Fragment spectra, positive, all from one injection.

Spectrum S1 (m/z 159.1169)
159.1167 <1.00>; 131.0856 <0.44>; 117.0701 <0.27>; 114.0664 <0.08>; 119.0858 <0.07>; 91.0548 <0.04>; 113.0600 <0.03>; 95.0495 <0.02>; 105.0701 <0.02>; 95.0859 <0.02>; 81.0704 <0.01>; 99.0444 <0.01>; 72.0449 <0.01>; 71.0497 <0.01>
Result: Composition C12H15+; not identified further. Possibly formed in the source. Confidence 0.97. RT 18.1 min.
Fragment ions: 91.0548 C7H7+ (C5H8 lost) | 95.0859 C7H11+ (C5H4 lost) | 105.0701 C8H9+ (C4H6 lost) | 117.0701 C9H9+ (C3H6 lost) | 119.0858 C9H11+ (C3H4 lost) | 131.0856 C10H11+ (C2H4 lost) | 159.1167 C12H15+ (precursor)

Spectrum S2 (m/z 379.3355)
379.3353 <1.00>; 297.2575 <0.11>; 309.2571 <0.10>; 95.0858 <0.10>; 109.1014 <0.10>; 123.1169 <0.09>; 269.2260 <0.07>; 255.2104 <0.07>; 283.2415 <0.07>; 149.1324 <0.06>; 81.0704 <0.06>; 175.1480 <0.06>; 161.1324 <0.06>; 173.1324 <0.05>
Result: Composition C28H43+; not identified further. Confidence 0.93. RT 17.1 min.
Fragment ions: 81.0704 C6H9+ | 95.0858 C7H11+ | 109.1014 C8H13+ | 123.1169 C9H15+ | 149.1324 C11H17+ | 161.1324 C12H17+ | 173.1324 C13H17+ | 175.1480 C13H19+ | 255.2104 C19H27+ | 297.2575 C22H33+ (C6H10 lost) | 379.3353 C28H43+ (precursor)

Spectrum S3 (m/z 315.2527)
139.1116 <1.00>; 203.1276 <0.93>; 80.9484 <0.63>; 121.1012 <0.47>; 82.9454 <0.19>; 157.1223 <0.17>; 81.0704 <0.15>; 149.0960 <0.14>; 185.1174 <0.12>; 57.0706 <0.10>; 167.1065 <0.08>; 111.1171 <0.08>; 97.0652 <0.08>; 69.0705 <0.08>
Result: Likely formula C18H34O4 ([M+H]+, ion C18H35O4+). Confidence 1.00. RT 17.9 min.
Chance of each structure for C18H34O4 [M+H]+: Dibutyl sebacate, CCCCOC(=O)CCCCCCCCC(=O)OCCCC, p=28% | bis(2-methylpropyl) decanedioate, CC(C)COC(=O)CCCCCCCCC(=O)OCC(C)C, p=6% | 1-O-butyl 10-O-(2-methylpropyl) decanedioate, CCCCOC(=O)CCCCCCCCC(=O)OCC(C)C, p=3% | something else, p=63%
Fragment ions: 57.0706 C4H9+ | 69.0705 C5H9+ | 81.0704 C6H9+ | 97.0652 C6H9O+ | 111.1171 C8H15+ | 121.1012 C9H13+ | 139.1116 C9H15O+ | 149.0960 C10H13O+ | 157.1223 C9H17O2+ | 167.1065 C10H15O2+ | 185.1174 C10H17O3+ | 203.1276 C10H19O4+

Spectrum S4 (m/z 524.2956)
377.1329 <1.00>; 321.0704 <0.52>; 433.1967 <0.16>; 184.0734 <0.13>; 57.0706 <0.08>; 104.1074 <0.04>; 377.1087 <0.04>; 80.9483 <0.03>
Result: No annotation. RT 18.0 min.

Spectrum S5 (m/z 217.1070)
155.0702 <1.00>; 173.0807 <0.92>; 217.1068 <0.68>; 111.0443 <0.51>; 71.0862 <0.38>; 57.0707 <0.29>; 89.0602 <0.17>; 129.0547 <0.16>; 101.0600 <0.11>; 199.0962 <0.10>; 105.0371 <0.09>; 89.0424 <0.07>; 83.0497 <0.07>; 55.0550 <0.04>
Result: Composition C10H17O5+; not identified further. Confidence 0.99. RT 17.2 min.
Fragment ions: 55.0550 C4H7+ | 57.0707 C4H9+ | 71.0862 C5H11+ | 83.0497 C5H7O+ | 89.0602 C4H9O2+ | 101.0600 C5H9O2+ | 111.0443 C6H7O2+ | 129.0547 C6H9O3+ (C4H8O2 lost) | 155.0702 C8H11O3+ (C2H6O2 lost) | 173.0807 C8H13O4+ (C2H4O lost) | 199.0962 C10H15O4+ (H2O lost) | 217.1068 C10H17O5+ (precursor)

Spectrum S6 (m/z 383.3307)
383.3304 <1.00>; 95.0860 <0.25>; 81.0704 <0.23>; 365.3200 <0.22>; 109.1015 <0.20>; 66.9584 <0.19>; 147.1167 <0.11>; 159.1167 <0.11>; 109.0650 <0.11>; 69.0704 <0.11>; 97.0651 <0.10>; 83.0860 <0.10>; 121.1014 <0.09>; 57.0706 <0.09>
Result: Composition C27H43O+; not identified further. Confidence 0.99. RT 18.6 min.
Chance of each structure: CC(C)CCCC(C)C1CCC2C3=CC=C4CC(=O)CCC4(C)C3CCC21C as [M+H]+, p=8% | CC(C)CCCC(C)C1CCC2C3CC(O)C4=CC(=O)CCC4(C)C3CCC12C as [M+H-H2O]+, p=6% | 7-alpha-hydroxy-4-cholesten-3-one, CC(C)CCCC(C)C1CCC2C3C(O)CC4=CC(=O)CCC4(C)C3CCC12C as [M+H-H2O]+, p=4% | CC(C)CCCC(C)C1CCC2C3CC=C4CC(=O)C(O)CC4(C)C3CCC12C as [M+H-H2O]+, p=4% | CC(C)CCCC(C)C1CCC2C3CC=C4CC(=O)CC(O)C4(C)C3CCC12C as [M+H-H2O]+, p=3% | something else, p=75%
Fragment ions: 57.0706 C4H9+ | 69.0704 C5H9+ | 81.0704 C6H9+ | 83.0860 C6H11+ | 95.0860 C7H11+ | 97.0651 C6H9O+ | 109.0650 C7H9O+ | 109.1015 C8H13+ | 121.1014 C9H13+ | 147.1167 C11H15+ | 159.1167 C12H15+ | 365.3200 C27H41+ (H2O lost) | 383.3304 C27H43O+ (precursor)

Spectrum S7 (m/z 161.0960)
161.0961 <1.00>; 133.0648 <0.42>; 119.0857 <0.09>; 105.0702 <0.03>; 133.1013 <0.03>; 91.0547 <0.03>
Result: Composition C11H13O+; not identified further. Confidence 1.00. RT 18.0 min.
Fragment ions: 91.0547 C7H7+ (C4H6O lost) | 105.0702 C8H9+ (C3H4O lost) | 119.0857 C9H11+ (C2H2O lost) | 133.0648 C9H9O+ (C2H4 lost) | 133.1013 C10H13+ (CO lost) | 161.0961 C11H13O+ (precursor)

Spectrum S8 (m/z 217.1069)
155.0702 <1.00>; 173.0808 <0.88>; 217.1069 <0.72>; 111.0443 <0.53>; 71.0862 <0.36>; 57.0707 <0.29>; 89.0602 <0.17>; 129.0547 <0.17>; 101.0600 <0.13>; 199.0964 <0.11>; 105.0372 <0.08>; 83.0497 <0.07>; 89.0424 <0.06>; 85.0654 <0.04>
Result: Composition C10H17O5+; not identified further. Confidence 0.99. RT 17.8 min.
Fragment ions: 57.0707 C4H9+ | 71.0862 C5H11+ | 83.0497 C5H7O+ | 85.0654 C5H9O+ | 89.0602 C4H9O2+ | 101.0600 C5H9O2+ | 111.0443 C6H7O2+ | 129.0547 C6H9O3+ (C4H8O2 lost) | 155.0702 C8H11O3+ (C2H6O2 lost) | 173.0808 C8H13O4+ (C2H4O lost) | 199.0964 C10H15O4+ (H2O lost) | 217.1069 C10H17O5+ (precursor)

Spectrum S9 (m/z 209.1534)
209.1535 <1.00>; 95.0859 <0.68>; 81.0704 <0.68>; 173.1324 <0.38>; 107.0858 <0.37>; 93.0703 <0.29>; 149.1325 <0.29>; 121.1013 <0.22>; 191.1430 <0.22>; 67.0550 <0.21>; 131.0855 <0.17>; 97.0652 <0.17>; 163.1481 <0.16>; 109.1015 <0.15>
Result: Composition C13H21O2+; not identified further. Confidence 1.00. RT 16.9 min.
Fragment ions: 67.0550 C5H7+ | 81.0704 C6H9+ | 93.0703 C7H9+ | 95.0859 C7H11+ | 97.0652 C6H9O+ | 107.0858 C8H11+ | 109.1015 C8H13+ | 121.1013 C9H13+ (C4H8O2 lost) | 131.0855 C10H11+ (C3H10O2 lost) | 149.1325 C11H17+ (C2H4O2 lost) | 163.1481 C12H19+ (CH2O2 lost) | 173.1324 C13H17+ (2 H2O lost) | 191.1430 C13H19O+ (H2O lost) | 209.1535 C13H21O2+ (precursor)

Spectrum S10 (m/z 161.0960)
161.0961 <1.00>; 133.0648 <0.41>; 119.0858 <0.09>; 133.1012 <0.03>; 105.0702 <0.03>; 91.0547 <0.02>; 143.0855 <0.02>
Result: Composition C11H13O+; not identified further. Confidence 1.00. RT 20.2 min.
Fragment ions: 91.0547 C7H7+ (C4H6O lost) | 105.0702 C8H9+ (C3H4O lost) | 119.0858 C9H11+ (C2H2O lost) | 133.0648 C9H9O+ (C2H4 lost) | 133.1012 C10H13+ (CO lost) | 161.0961 C11H13O+ (precursor)

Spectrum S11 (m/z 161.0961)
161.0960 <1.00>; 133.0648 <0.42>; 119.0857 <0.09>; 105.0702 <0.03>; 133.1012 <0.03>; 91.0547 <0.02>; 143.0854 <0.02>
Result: Composition C11H13O+; not identified further. Confidence 1.00. RT 16.4 min.
Fragment ions: 91.0547 C7H7+ (C4H6O lost) | 105.0702 C8H9+ (C3H4O lost) | 119.0857 C9H11+ (C2H2O lost) | 133.0648 C9H9O+ (C2H4 lost) | 133.1012 C10H13+ (CO lost) | 143.0854 C11H11+ (H2O lost) | 161.0960 C11H13O+ (precursor)

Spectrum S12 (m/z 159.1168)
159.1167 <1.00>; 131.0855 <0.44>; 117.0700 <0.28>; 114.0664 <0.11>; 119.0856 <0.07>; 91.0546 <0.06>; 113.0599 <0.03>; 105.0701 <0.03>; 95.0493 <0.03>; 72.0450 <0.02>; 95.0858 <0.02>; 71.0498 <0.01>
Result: Composition C12H15+; not identified further. Confidence 0.97. RT 16.3 min.
Fragment ions: 91.0546 C7H7+ (C5H8 lost) | 105.0701 C8H9+ (C4H6 lost) | 117.0700 C9H9+ (C3H6 lost) | 119.0856 C9H11+ (C3H4 lost) | 131.0855 C10H11+ (C2H4 lost) | 159.1167 C12H15+ (precursor)

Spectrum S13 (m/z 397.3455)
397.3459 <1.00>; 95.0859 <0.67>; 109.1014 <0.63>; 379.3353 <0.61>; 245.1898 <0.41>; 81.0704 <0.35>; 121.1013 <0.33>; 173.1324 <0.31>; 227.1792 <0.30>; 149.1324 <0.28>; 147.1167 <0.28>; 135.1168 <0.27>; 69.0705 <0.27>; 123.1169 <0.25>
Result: Composition C28H45O+; not identified further. Confidence 0.99. RT 18.3 min.
Fragment ions: 69.0705 C5H9+ | 81.0704 C6H9+ | 95.0859 C7H11+ | 109.1014 C8H13+ | 121.1013 C9H13+ | 123.1169 C9H15+ | 135.1168 C10H15+ | 147.1167 C11H15+ | 149.1324 C11H17+ | 173.1324 C13H17+ | 227.1792 C17H23+ | 245.1898 C17H25O+ | 397.3459 C28H45O+ (precursor)

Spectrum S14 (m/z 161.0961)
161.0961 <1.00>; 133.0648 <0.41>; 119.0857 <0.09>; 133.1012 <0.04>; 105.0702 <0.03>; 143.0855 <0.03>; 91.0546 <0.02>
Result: Composition C11H13O+; not identified further. Confidence 1.00. RT 19.1 min.
Fragment ions: 91.0546 C7H7+ (C4H6O lost) | 105.0702 C8H9+ (C3H4O lost) | 119.0857 C9H11+ (C2H2O lost) | 133.0648 C9H9O+ (C2H4 lost) | 133.1012 C10H13+ (CO lost) | 143.0855 C11H11+ (H2O lost) | 161.0961 C11H13O+ (precursor)

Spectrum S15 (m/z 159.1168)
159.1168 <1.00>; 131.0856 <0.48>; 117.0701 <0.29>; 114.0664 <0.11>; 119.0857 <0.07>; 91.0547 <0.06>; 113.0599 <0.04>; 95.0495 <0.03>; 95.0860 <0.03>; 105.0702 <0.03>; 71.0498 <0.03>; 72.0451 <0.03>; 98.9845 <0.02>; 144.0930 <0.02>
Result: Composition C12H15+; not identified further. Confidence 0.97. RT 19.4 min.
Fragment ions: 91.0547 C7H7+ (C5H8 lost) | 95.0860 C7H11+ (C5H4 lost) | 105.0702 C8H9+ (C4H6 lost) | 117.0701 C9H9+ (C3H6 lost) | 119.0857 C9H11+ (C3H4 lost) | 131.0856 C10H11+ (C2H4 lost) | 159.1168 C12H15+ (precursor)

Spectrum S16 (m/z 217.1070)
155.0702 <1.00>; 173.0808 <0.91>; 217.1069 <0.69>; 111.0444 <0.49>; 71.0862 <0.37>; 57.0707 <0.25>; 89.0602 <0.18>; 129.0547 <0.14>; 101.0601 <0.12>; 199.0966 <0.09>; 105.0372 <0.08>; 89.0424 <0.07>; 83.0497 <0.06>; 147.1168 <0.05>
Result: Composition C10H17O5+; not identified further. Confidence 0.99. RT 19.7 min.
Fragment ions: 57.0707 C4H9+ | 71.0862 C5H11+ | 83.0497 C5H7O+ | 89.0602 C4H9O2+ | 101.0601 C5H9O2+ | 111.0444 C6H7O2+ | 129.0547 C6H9O3+ (C4H8O2 lost) | 155.0702 C8H11O3+ (C2H6O2 lost) | 173.0808 C8H13O4+ (C2H4O lost) | 199.0966 C10H15O4+ (H2O lost) | 217.1069 C10H17O5+ (precursor)

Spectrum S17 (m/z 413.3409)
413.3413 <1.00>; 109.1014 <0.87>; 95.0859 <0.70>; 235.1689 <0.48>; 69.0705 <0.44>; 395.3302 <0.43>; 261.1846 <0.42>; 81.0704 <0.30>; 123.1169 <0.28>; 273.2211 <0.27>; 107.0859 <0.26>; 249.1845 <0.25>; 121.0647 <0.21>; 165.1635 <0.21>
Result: Composition C28H45O2+; not identified further. Confidence 1.00. RT 16.9 min.
Chance of each structure for C28H44O2 [M+H]+: 1alpha-hydroxyvitamin D2, C=C1C(=CC=C2CCCC3(C)C2CCC3C(C)C=CC(C)C(C)C)CC(O)CC1O, p=6% | CC1C(O)CCC2(C)C1CCC1(C)C3CCC4(C)CCC(C)(C)CC4C3=CC(=O)C12, p=5% | something else, p=89%
Fragment ions: 69.0705 C5H9+ | 81.0704 C6H9+ | 95.0859 C7H11+ | 107.0859 C8H11+ | 109.1014 C8H13+ | 121.0647 C8H9O+ | 123.1169 C9H15+ | 165.1635 C12H21+ | 235.1689 C15H23O2+ | 249.1845 C16H25O2+ | 261.1846 C17H25O2+ | 273.2211 C19H29O+ | 413.3413 C28H45O2+ (precursor)

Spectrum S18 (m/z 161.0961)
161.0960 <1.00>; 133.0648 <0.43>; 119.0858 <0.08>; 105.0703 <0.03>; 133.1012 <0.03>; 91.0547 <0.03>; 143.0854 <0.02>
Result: Composition C11H13O+; not identified further. Confidence 1.00. RT 18.6 min.
Fragment ions: 91.0547 C7H7+ (C4H6O lost) | 105.0703 C8H9+ (C3H4O lost) | 119.0858 C9H11+ (C2H2O lost) | 133.0648 C9H9O+ (C2H4 lost) | 133.1012 C10H13+ (CO lost) | 143.0854 C11H11+ (H2O lost) | 161.0960 C11H13O+ (precursor)

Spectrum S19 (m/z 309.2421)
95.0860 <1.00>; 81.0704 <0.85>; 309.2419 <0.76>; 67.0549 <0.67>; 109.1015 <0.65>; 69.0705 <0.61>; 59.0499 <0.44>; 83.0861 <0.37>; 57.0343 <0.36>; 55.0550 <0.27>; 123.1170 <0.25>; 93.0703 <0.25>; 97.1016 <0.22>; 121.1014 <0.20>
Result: Composition C19H33O3+; not identified further. Confidence 1.00. RT 18.7 min.
Fragment ions: 55.0550 C4H7+ | 57.0343 C3H5O+ | 59.0499 C3H7O+ | 67.0549 C5H7+ | 69.0705 C5H9+ | 81.0704 C6H9+ | 83.0861 C6H11+ | 93.0703 C7H9+ | 95.0860 C7H11+ | 97.1016 C7H13+ | 109.1015 C8H13+ | 121.1014 C9H13+ | 123.1170 C9H15+ | 309.2419 C19H33O3+ (precursor)

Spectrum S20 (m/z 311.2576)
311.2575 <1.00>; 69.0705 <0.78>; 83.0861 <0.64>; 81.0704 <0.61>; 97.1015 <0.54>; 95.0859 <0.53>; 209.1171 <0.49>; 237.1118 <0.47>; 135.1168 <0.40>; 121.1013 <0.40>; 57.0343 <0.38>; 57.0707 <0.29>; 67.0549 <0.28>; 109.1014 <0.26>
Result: Composition C19H35O3+; not identified further. Confidence 1.00. RT 17.0 min.
Fragment ions: 57.0343 C3H5O+ | 57.0707 C4H9+ | 67.0549 C5H7+ | 69.0705 C5H9+ | 81.0704 C6H9+ | 83.0861 C6H11+ | 95.0859 C7H11+ | 97.1015 C7H13+ | 109.1014 C8H13+ | 121.1013 C9H13+ | 135.1168 C10H15+ | 311.2575 C19H35O3+ (precursor)

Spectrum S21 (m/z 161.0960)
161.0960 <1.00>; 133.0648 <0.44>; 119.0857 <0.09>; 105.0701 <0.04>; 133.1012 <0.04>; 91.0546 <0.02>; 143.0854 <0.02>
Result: Composition C11H13O+; not identified further. Confidence 1.00. RT 17.5 min.
Fragment ions: 91.0546 C7H7+ (C4H6O lost) | 105.0701 C8H9+ (C3H4O lost) | 119.0857 C9H11+ (C2H2O lost) | 133.0648 C9H9O+ (C2H4 lost) | 133.1012 C10H13+ (CO lost) | 143.0854 C11H11+ (H2O lost) | 161.0960 C11H13O+ (precursor)

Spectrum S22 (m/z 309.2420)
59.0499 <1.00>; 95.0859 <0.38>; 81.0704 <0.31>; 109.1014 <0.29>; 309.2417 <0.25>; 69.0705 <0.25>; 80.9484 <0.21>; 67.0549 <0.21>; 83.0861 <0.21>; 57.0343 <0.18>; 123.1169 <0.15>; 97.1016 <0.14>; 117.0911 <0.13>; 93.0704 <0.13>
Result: Composition C19H33O3+; not identified further. Confidence 1.00. RT 19.3 min.
Fragment ions: 57.0343 C3H5O+ | 59.0499 C3H7O+ | 67.0549 C5H7+ | 69.0705 C5H9+ | 81.0704 C6H9+ | 83.0861 C6H11+ | 93.0704 C7H9+ | 95.0859 C7H11+ | 97.1016 C7H13+ | 109.1014 C8H13+ | 117.0911 C6H13O2+ | 123.1169 C9H15+ | 309.2417 C19H33O3+ (precursor)

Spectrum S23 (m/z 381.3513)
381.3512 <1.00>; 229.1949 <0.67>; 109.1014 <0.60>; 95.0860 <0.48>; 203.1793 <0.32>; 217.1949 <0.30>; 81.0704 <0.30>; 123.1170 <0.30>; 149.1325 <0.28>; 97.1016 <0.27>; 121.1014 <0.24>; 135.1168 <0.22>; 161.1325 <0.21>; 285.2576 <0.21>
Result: Composition C28H45+; not identified further. Class: Steroids and steroid derivatives. Confidence 0.98. RT 18.9 min.
Fragment ions: 81.0704 C6H9+ | 95.0860 C7H11+ | 97.1016 C7H13+ | 109.1014 C8H13+ | 121.1014 C9H13+ | 123.1170 C9H15+ | 135.1168 C10H15+ | 149.1325 C11H17+ | 161.1325 C12H17+ | 203.1793 C15H23+ | 217.1949 C16H25+ | 229.1949 C17H25+ | 285.2576 C21H33+ (C7H12 lost) | 381.3512 C28H45+ (precursor)

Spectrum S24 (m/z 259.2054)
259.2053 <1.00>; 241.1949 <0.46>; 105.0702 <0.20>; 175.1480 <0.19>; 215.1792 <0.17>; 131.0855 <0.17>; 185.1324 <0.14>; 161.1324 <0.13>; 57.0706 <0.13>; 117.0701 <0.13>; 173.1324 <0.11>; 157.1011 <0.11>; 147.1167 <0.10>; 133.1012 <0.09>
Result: Composition C18H27O+; not identified further. Confidence 1.00. RT 17.3 min.
Fragment ions: 57.0706 C4H9+ | 105.0702 C8H9+ | 117.0701 C9H9+ | 131.0855 C10H11+ | 133.1012 C10H13+ | 147.1167 C11H15+ | 157.1011 C12H13+ | 161.1324 C12H17+ (C6H10O lost) | 173.1324 C13H17+ (C5H10O lost) | 175.1480 C13H19+ (C5H8O lost) | 185.1324 C14H17+ (C4H10O lost) | 215.1792 C16H23+ (C2H4O lost) | 241.1949 C18H25+ (H2O lost) | 259.2053 C18H27O+ (precursor)

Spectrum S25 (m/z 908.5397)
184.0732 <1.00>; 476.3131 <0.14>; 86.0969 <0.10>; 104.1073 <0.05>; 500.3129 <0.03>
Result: Unassigned. RT 18.1 min.

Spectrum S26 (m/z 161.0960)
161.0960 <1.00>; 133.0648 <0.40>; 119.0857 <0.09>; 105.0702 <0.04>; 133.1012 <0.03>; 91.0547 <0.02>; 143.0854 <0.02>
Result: Composition C11H13O+; not identified further. Confidence 1.00. RT 19.7 min.
Fragment ions: 91.0547 C7H7+ (C4H6O lost) | 105.0702 C8H9+ (C3H4O lost) | 119.0857 C9H11+ (C2H2O lost) | 133.0648 C9H9O+ (C2H4 lost) | 133.1012 C10H13+ (CO lost) | 161.0960 C11H13O+ (precursor)

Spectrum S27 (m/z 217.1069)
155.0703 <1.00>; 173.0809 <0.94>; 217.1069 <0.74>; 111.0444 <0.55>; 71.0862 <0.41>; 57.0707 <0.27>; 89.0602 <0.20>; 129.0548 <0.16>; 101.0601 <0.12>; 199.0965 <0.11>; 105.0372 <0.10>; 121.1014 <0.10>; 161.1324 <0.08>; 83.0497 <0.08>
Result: Ion formula probably C10H17O5+. Confidence 0.88. RT 18.5 min.
Fragment ions: 57.0707 C4H9+ | 71.0862 C5H11+ | 83.0497 C5H7O+ | 89.0602 C4H9O2+ | 101.0601 C5H9O2+ | 111.0444 C6H7O2+ | 121.1014 C9H13+ (CH4O5 lost) | 129.0548 C6H9O3+ (C4H8O2 lost) | 155.0703 C8H11O3+ (C2H6O2 lost) | 173.0809 C8H13O4+ (C2H4O lost) | 199.0965 C10H15O4+ (H2O lost) | 217.1069 C10H17O5+ (precursor)

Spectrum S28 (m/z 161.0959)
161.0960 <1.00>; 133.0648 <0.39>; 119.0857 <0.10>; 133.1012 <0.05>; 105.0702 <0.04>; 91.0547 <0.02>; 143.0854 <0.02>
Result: Composition C11H13O+; not identified further. Confidence 1.00. RT 16.9 min.
Fragment ions: 91.0547 C7H7+ (C4H6O lost) | 105.0702 C8H9+ (C3H4O lost) | 119.0857 C9H11+ (C2H2O lost) | 133.0648 C9H9O+ (C2H4 lost) | 133.1012 C10H13+ (CO lost) | 143.0854 C11H11+ (H2O lost) | 161.0960 C11H13O+ (precursor)

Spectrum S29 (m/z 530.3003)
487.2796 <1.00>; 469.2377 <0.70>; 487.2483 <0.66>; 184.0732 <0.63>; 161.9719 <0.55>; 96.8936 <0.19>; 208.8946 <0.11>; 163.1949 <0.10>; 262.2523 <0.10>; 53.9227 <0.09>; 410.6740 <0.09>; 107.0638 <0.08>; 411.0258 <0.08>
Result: Not annotated. RT 16.9 min.

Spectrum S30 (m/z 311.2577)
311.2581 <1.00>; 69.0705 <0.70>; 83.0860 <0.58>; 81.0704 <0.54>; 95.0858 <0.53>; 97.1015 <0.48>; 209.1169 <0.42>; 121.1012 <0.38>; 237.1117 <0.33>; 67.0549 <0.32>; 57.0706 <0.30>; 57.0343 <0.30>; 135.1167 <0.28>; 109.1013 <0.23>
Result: Composition C19H35O3+; not identified further. Class: Glycerolipids. Confidence 1.00. RT 20.1 min.
Fragment ions: 57.0343 C3H5O+ | 57.0706 C4H9+ | 67.0549 C5H7+ | 69.0705 C5H9+ | 81.0704 C6H9+ | 83.0860 C6H11+ | 95.0858 C7H11+ | 97.1015 C7H13+ | 109.1013 C8H13+ | 121.1012 C9H13+ | 135.1167 C10H15+ | 311.2581 C19H35O3+ (precursor)

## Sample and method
Organism listed for the study: Bathymodiolus antarcticus|1684310
Mass spectrometer: Q Exactive
Study design: Spatial metabolomics of deep-sea mussel gill tissue hosting intracellular symbiotic bacteria. The UPLC-MS/MS assay profiles gill filament extracts from several Bathymodiolus and related mussel species, alongside blanks.
Preparation in this study: Gill filament tissue extracts analysed by UPLC-MS/MS on a Q Exactive.
Run details: material: gill filament
Dataset: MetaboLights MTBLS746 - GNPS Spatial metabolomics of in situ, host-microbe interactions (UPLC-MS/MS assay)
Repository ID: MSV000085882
